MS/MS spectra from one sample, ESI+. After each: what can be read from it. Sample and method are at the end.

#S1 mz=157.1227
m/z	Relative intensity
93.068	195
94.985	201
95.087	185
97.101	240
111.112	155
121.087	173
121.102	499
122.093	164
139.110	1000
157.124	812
C9H17O2+; most likely C9H16O2 as [M+H]+. No structure assigned. Likely class: Lactones. Confidence 0.96. Retention 3.2 min.
Possible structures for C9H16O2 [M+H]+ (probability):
  Delta-nonalactone, CCCCC1CCCC(=O)O1: 24%
  -Nonanolactone, CCCCCC1CCC(=O)O1: 7%
  3-Methyl-4-octanolide, CCCCC1OC(=O)CC1C: 6%
  not listed: 63%
Peak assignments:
  93.068: C7H9+
  95.087: C7H11+
  97.101: C7H13+
  121.102: C9H13+
  139.110: C9H15O+
  157.124: precursor

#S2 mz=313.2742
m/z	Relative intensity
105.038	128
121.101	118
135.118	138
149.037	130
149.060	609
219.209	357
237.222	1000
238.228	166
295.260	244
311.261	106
Composition C19H37O3+; not identified further. Confidence 1.00. Retention 7.4 min.
Peak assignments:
  121.101: C9H13+
  135.118: C10H15+
  219.209: C16H27+
  237.222: C16H29O+
  295.260: C19H35O2+

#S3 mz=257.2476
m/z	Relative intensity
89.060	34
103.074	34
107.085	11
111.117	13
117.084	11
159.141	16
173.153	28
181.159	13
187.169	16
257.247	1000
Composition C16H33O2+; not identified further. Confidence 0.99. Retention 7.6 min.
Peak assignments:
  103.074: C5H11O2+
  107.085: C8H11+
  111.117: C8H15+
  173.153: C10H21O2+
  187.169: C11H23O2+
  257.247: precursor

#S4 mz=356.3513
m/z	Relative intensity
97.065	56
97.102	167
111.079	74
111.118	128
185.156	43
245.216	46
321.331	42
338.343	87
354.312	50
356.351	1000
Composition C22H46NO2+; not identified further. Confidence 0.95. Retention 8.4 min.
Possible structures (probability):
  Phytyl acetate, CC(=O)OCC=C(C)CCCC(C)CCCC(C)CCCC(C)C as [M+NH4]+: 30%
  N-butyl-12-hydroxyoctadecanamide, CCCCCCC(O)CCCCCCCCCCC(=O)NCCCC as [M+H]+: 7%
  not listed: 63%
Peak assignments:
  97.065: C6H9O+
  97.102: C7H13+
  111.079: C7H11O+
  111.118: C8H15+
  338.343: C22H44NO+
  356.351: precursor

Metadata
Species: Homo sapiens
Mass spectrometer: maXis
Study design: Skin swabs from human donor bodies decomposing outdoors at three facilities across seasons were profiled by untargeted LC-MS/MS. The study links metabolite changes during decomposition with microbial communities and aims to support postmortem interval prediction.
Extract: 80% methanol
Treatment: decomposition of donor body outdoors
Material: skin swab
Method: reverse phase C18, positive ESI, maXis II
Clinical group: deceased
Data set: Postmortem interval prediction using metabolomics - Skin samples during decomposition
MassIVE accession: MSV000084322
